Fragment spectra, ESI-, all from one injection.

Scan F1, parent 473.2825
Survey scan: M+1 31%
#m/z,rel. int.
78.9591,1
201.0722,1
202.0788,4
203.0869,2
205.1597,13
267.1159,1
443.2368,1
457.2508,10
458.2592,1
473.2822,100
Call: Ion C28H42O4P-, likely [M-H]- of C28H43O4P; structure open. tR 0.3 min. CE 40.
Ranked candidates for C28H43O4P [M-H]-: bis(2,4-ditert-butylphenyl) hydrogen phosphate, CC(C)(C)c1ccc(OP(=O)(O)Oc2ccc(C(C)(C)C)cc2C(C)(C)C)c(C(C)(C)C)c1, p=24% | bis(3,5-ditert-butyl-4-hydroxyphenyl)phosphinic acid, CC(C)(C)c1cc(P(=O)(O)c2cc(C(C)(C)C)c(O)c(C(C)(C)C)c2)cc(C(C)(C)C)c1O, p=22% | bis(3,5-ditert-butylphenyl) hydrogen phosphate, CC(C)(C)c1cc(OP(=O)(O)Oc2cc(C(C)(C)C)cc(C(C)(C)C)c2)cc(C(C)(C)C)c1, p=9% | CC(C)(C)CC(C)(C)c1ccc(OP(=O)(O)Oc2ccc(C(C)(C)CC(C)(C)C)cc2)cc1, p=6% | not listed, p=39%
Peak formulas, by exact mass: 473.2822 C28H42O4P- (precursor) | 457.2508 C27H38O4P- loss of CH4 | 443.2368 C26H36O4P- loss of C2H6 | 267.1159 C14H20O3P- | 205.1597 C14H21O- | 78.9591 O3P-

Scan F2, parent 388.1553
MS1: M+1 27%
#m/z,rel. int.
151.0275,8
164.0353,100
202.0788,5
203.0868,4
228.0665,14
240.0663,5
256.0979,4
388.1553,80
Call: Ion C24H22NO4-, likely [M-H]- of C24H23NO4; structure open. tR 0.3 min. CE 40.
Peak formulas, by exact mass: 388.1553 C24H22NO4- (precursor) | 240.0663 C14H10NO3- loss of C10H12O | 228.0665 C13H10NO3- loss of C11H12O | 164.0353 C8H6NO3-

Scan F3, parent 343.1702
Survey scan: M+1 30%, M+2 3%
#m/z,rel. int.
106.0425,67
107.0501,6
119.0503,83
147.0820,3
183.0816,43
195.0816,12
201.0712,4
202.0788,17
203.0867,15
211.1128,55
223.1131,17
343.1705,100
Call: Level 4: C24H24O2 | [M-H]-. tR 0.3 min. CE 40.
Peak formulas, by exact mass: 343.1705 C24H23O2- (precursor) | 223.1131 C16H15O- loss of C8H8O | 211.1128 C15H15O- loss of C9H8O | 195.0816 C14H11O- loss of C10H12O | 183.0816 C13H11O- loss of C11H12O | 119.0503 C8H7O- | 107.0501 C7H7O- | 106.0425 C7H6O-•

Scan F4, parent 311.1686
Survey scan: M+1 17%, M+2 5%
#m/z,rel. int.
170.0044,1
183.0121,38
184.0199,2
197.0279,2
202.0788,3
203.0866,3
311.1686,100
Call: Ion C17H27O3S-, likely [M-H]- of C17H28O3S; structure open. Class: Benzene and substituted derivatives. tR 0.4 min. CE 40.
Ranked candidates for C17H28O3S [M-H]-: 4-undecan-3-ylbenzenesulfonic acid, CCCCCCCCC(CC)c1ccc(S(=O)(=O)O)cc1, p=9% | C11-LAS, CCCCCCC(CCCC)c1ccc(S(=O)(=O)O)cc1, p=6% | 4-undecan-2-ylbenzenesulfonic acid, CCCCCCCCCC(C)c1ccc(S(=O)(=O)O)cc1, p=5% | 4-undecan-6-ylbenzenesulfonic acid, CCCCCC(CCCCC)c1ccc(S(=O)(=O)O)cc1, p=4% | 4-undecan-4-ylbenzenesulfonic acid, CCCCCCCC(CCC)c1ccc(S(=O)(=O)O)cc1 (in silico), p=3% | not listed, p=73%
Peak formulas, by exact mass: 311.1686 C17H27O3S- (precursor) | 197.0279 C9H9O3S- loss of C8H18 | 183.0121 C8H7O3S- loss of C9H20

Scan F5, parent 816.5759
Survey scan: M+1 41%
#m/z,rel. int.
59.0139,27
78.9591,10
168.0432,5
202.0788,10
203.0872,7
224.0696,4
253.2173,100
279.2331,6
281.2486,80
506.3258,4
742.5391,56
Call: Head-group and chain ions give phosphatidylcholine: PC 16:1_18:1, C42H80NO8P, [M+CH3COO]-. tR 0.4 min. CE 40.
Peak formulas, by exact mass: 742.5391 C41H77NO8P- loss of C3H6O2 | 281.2486 C18H33O2- | 279.2331 C18H31O2- | 253.2173 C16H29O2- | 168.0432 C4H11NO4P- | 78.9591 O3P- | 59.0139 C2H3O2-

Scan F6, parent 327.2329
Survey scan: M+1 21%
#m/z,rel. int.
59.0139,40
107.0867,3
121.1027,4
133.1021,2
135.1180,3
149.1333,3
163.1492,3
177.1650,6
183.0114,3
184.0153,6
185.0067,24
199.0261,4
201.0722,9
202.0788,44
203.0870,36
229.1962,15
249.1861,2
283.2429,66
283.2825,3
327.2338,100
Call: Composition C22H31O2-; not identified further. Class: Fatty Acyls. Possibly formed in the source. tR 0.4 min. CE 40.
Peak formulas, by exact mass: 327.2338 C22H31O2- (precursor) | 283.2429 C21H31- loss of CO2 | 229.1962 C17H25- loss of C5H6O2 | 177.1650 C13H21- loss of C9H10O2 | 149.1333 C11H17- loss of C11H14O2 | 135.1180 C10H15- loss of C12H16O2 | 121.1027 C9H13- | 107.0867 C8H11- | 59.0139 C2H3O2-

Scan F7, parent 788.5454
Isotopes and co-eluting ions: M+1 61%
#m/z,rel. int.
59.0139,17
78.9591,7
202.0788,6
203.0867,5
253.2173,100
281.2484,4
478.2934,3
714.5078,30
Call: PC 16:1_16:1, C40H76NO8P, [M+CH3COO]-; phosphatidylcholine by its class-specific fragments. tR 0.4 min. CE 40.
Peak formulas, by exact mass: 714.5078 C39H73NO8P- loss of C3H6O2 | 253.2173 C16H29O2- | 78.9591 O3P- | 59.0139 C2H3O2-

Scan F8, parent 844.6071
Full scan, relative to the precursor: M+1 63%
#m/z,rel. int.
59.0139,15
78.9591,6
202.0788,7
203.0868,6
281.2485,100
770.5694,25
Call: phosphatidylcholine; PC 18:1_18:1; C44H84NO8P; [M+CH3COO]-. tR 0.4 min. CE 40.
Peak formulas, by exact mass: 770.5694 C43H81NO8P- loss of C3H6O2 | 281.2485 C18H33O2- | 78.9591 O3P- | 59.0139 C2H3O2-

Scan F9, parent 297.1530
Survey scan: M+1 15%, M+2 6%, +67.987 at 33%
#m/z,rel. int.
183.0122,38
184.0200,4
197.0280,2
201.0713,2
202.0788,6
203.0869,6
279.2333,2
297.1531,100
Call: Ion C16H25O3S-, likely [M-H]- of C16H26O3S; structure open. Class: Benzene and substituted derivatives. tR 0.4 min. CE 40.
Ranked candidates for C16H26O3S [M-H]-: 4-decan-3-ylbenzenesulfonic acid, CCCCCCCC(CC)c1ccc(S(=O)(=O)O)cc1, p=18% | 4-decan-2-ylbenzenesulfonic acid, CCCCCCCCC(C)c1ccc(S(=O)(=O)O)cc1, p=7% | 4-decylbenzenesulfonic acid, CCCCCCCCCCc1ccc(S(=O)(=O)O)cc1, p=5% | 4-decan-5-ylbenzenesulfonic acid, CCCCCC(CCCC)c1ccc(S(=O)(=O)O)cc1, p=4% | C10-LAS, CCCCCCC(CCC)c1ccc(S(=O)(=O)O)cc1, p=4% | not listed, p=62%
Peak formulas, by exact mass: 297.1531 C16H25O3S- (precursor) | 197.0280 C9H9O3S- loss of C7H16 | 183.0122 C8H7O3S- loss of C8H18

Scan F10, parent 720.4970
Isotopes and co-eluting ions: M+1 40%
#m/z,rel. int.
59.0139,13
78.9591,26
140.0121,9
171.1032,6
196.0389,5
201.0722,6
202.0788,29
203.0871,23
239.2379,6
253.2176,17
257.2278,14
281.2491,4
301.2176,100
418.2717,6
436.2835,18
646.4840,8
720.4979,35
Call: Ion C41H71NO7P-, likely [M-H]- of C41H72NO7P; structure open. Class: Glycerophospholipids. tR 0.4 min. CE 40.
Peak formulas, by exact mass: 720.4979 C41H71NO7P- (precursor) | 436.2835 C21H43NO6P- | 418.2717 C21H41NO5P- | 301.2176 C20H29O2- | 257.2278 C19H29- | 253.2176 C16H29O2- | 239.2379 C16H31O- | 196.0389 C5H11NO5P- | 171.1032 C9H15O3- | 140.0121 C2H7NO4P- | 78.9591 O3P- | 59.0139 C2H3O2-

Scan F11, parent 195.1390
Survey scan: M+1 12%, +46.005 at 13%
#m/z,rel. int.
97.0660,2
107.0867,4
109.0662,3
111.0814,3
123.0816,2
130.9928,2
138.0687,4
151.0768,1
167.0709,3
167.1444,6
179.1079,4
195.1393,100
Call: Ion C12H19O2-, likely [M-H]- of C12H20O2; structure open. tR 0.4 min. CE 40.
Peak formulas, by exact mass: 195.1393 C12H19O2- (precursor) | 179.1079 C11H15O2- loss of CH4 | 167.1444 C11H19O- loss of CO | 151.0768 C9H11O2- loss of C3H8 | 138.0687 C8H10O2-• | 123.0816 C8H11O- loss of C4H8O | 111.0814 C7H11O- loss of C5H8O | 109.0662 C7H9O- loss of C5H10O | 107.0867 C8H11- loss of C4H8O2 | 97.0660 C6H9O- loss of C6H10O

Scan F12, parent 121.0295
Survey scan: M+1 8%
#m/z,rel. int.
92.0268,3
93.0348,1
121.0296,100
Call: Ion C7H5O2-, likely [M-H]- of C7H6O2; structure open. Class: Organooxygen compounds. tR 0.4 min. CE 40.
Ranked candidates for C7H6O2 [M-H]-: 4-hydroxybenzaldehyde, O=Cc1ccc(O)cc1, p=31% | 3-Hydroxybenzaldehyde, O=Cc1cccc(O)c1, p=15% | 5-(hydroxymethylidene)cyclopenta-1,3-diene-1-carbaldehyde, O=CC1=CC=CC1=CO, p=3% | not listed, p=51%
Peak formulas, by exact mass: 121.0296 C7H5O2- (precursor) | 93.0348 C6H5O- loss of CO | 92.0268 C6H4O-•

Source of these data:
MS platform: Thermo Orbitrap Exploris 120
Sample: run type: pooled QC; chromatography: HILIC; Atlantis Premier BEH Z-HILIC Column (2.1 × 100 mm, 1.7 μm); material: Tumor cells
Title: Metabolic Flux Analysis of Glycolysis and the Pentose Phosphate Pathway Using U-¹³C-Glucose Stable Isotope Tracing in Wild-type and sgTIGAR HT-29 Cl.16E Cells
